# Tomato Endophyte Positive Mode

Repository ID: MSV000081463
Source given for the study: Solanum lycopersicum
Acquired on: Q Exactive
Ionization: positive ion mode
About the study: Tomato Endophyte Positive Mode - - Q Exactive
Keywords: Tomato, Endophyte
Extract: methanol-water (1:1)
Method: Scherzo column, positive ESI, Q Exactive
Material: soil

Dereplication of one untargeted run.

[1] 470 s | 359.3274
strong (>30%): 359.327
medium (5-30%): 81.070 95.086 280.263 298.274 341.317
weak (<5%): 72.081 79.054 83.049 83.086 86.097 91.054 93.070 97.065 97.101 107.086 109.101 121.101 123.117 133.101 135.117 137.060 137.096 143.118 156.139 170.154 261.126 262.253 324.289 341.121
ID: Tentative composition C20H43N2O3+.
Fragment ions: m/z 72.081 C4H10N+; m/z 79.054 C6H7+; m/z 81.070 C6H9+; m/z 83.049 C5H7O+; m/z 83.086 C6H11+; m/z 86.097 C5H12N+; m/z 91.054 C7H7+; m/z 93.070 C7H9+; m/z 95.086 C7H11+; m/z 97.065 C6H9O+; m/z 97.101 C7H13+; m/z 107.086 C8H11+; m/z 109.101 C8H13+; m/z 121.101 C9H13+; m/z 123.117 C9H15+; m/z 133.101 C10H13+; m/z 135.117 C10H15+; m/z 137.060 C8H9O2+; m/z 137.096 C9H13O+; m/z 143.118 C7H15N2O+; m/z 156.139 C9H18NO+; m/z 170.154 C10H20NO+; m/z 262.253 C18H32N+ loss of C2H11NO3; m/z 280.263 C18H34NO+ loss of C2H9NO2; m/z 298.274 C18H36NO2+ loss of C2H7NO; m/z 324.289 C20H38NO2+ loss of H2O + NH3; m/z 341.317 C20H41N2O2+ loss of H2O; m/z 359.327 C20H43N2O3+ (precursor)

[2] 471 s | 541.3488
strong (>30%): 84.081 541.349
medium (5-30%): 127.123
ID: The ion is C28H49N2O8+.
Fragment ions: m/z 84.081 C5H10N+; m/z 127.123 C7H15N2+; m/z 541.349 C28H49N2O8+ (precursor)

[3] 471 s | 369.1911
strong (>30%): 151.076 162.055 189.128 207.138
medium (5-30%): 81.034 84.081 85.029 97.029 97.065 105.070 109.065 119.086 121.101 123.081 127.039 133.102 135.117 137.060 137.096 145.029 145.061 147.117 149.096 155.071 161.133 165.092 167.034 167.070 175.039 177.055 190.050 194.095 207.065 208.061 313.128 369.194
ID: The ion is C19H29O7+.
Fragment ions: m/z 81.034 C5H5O+; m/z 85.029 C4H5O2+; m/z 97.029 C5H5O2+; m/z 97.065 C6H9O+; m/z 105.070 C8H9+; m/z 109.065 C7H9O+; m/z 119.086 C9H11+; m/z 121.101 C9H13+; m/z 123.081 C8H11O+; m/z 127.039 C6H7O3+; m/z 133.102 C10H13+; m/z 135.117 C10H15+; m/z 137.060 C8H9O2+; m/z 137.096 C9H13O+; m/z 145.029 C9H5O2+; m/z 147.117 C11H15+; m/z 149.096 C10H13O+; m/z 151.076 C9H11O2+; m/z 155.071 C8H11O3+; m/z 161.133 C12H17+; m/z 165.092 C10H13O2+; m/z 167.034 C8H7O4+; m/z 167.070 C9H11O3+; m/z 175.039 C10H7O3+; m/z 177.055 C10H9O3+; m/z 189.128 C13H17O+; m/z 207.065 C11H11O4+; m/z 207.138 C13H19O2+; m/z 313.128 C15H21O7+ loss of C4H8; m/z 369.194 C19H29O7+ (precursor)

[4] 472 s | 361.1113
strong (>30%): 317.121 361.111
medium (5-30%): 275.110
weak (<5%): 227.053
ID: C13H22NaO10+; most likely C13H22O10 as [M+Na]+. No structure assigned.
Fragment ions: m/z 227.053 C8H12NaO6+; m/z 275.110 C10H20NaO7+ loss of C3H2O3; m/z 317.121 C12H22NaO8+ loss of CO2; m/z 361.111 C13H22NaO10+ (precursor)

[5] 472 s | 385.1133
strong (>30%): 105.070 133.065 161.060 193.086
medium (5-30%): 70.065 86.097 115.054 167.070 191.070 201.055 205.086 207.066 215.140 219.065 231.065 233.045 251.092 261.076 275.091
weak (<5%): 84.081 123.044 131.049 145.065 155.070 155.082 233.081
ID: The ion is C17H21O10+.
Fragment ions: m/z 105.070 C8H9+; m/z 115.054 C9H7+; m/z 123.044 C7H7O2+; m/z 131.049 C9H7O+; m/z 133.065 C9H9O+; m/z 145.065 C10H9O+; m/z 155.070 C8H11O3+; m/z 161.060 C10H9O2+; m/z 167.070 C9H11O3+; m/z 191.070 C11H11O3+; m/z 193.086 C11H13O3+; m/z 201.055 C12H9O3+; m/z 205.086 C12H13O3+; m/z 207.066 C11H11O4+; m/z 219.065 C12H11O4+; m/z 231.065 C13H11O4+; m/z 233.045 C12H9O5+; m/z 233.081 C13H13O4+; m/z 251.092 C13H15O5+; m/z 261.076 C14H13O5+; m/z 275.091 C15H15O5+

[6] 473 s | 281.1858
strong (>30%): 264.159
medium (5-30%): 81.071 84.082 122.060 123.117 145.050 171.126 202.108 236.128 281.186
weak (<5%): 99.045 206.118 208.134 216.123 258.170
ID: The ion is C15H25N2O3+.
Fragment ions: m/z 122.060 C7H8NO+; m/z 123.117 C9H15+; m/z 206.118 C12H16NO2+ loss of C3H9NO; m/z 208.134 C12H18NO2+ loss of C3H7NO; m/z 236.128 C13H18NO3+ loss of C2H7N; m/z 264.159 C15H22NO3+ loss of NH3; m/z 281.186 C15H25N2O3+ (precursor)

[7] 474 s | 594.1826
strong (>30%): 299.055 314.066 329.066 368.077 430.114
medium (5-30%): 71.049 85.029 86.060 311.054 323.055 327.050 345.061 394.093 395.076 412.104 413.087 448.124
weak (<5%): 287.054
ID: The ion is C27H32NO14+.
Fragment ions: m/z 71.049 C4H7O+; m/z 85.029 C4H5O2+; m/z 86.060 C4H8NO+; m/z 287.054 C15H11O6+; m/z 299.055 C16H11O6+; m/z 311.054 C17H11O6+; m/z 314.066 C16H12NO6+; m/z 323.055 C18H11O6+; m/z 327.050 C17H11O7+; m/z 329.066 C17H13O7+; m/z 345.061 C17H13O8+; m/z 368.077 C19H14NO7+; m/z 412.104 C21H18NO8+; m/z 413.087 C21H17O9+; m/z 430.114 C21H20NO9+; m/z 448.124 C21H22NO10+

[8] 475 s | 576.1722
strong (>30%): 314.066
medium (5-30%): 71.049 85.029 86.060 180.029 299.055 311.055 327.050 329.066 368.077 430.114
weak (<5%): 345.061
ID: The ion is C27H30NO13+. This ion alone may not settle the call.
Fragment ions: m/z 71.049 C4H7O+; m/z 85.029 C4H5O2+; m/z 86.060 C4H8NO+; m/z 180.029 C8H6NO4+; m/z 299.055 C16H11O6+; m/z 311.055 C17H11O6+; m/z 314.066 C16H12NO6+; m/z 327.050 C17H11O7+; m/z 329.066 C17H13O7+; m/z 345.061 C17H13O8+; m/z 368.077 C19H14NO7+; m/z 430.114 C21H20NO9+
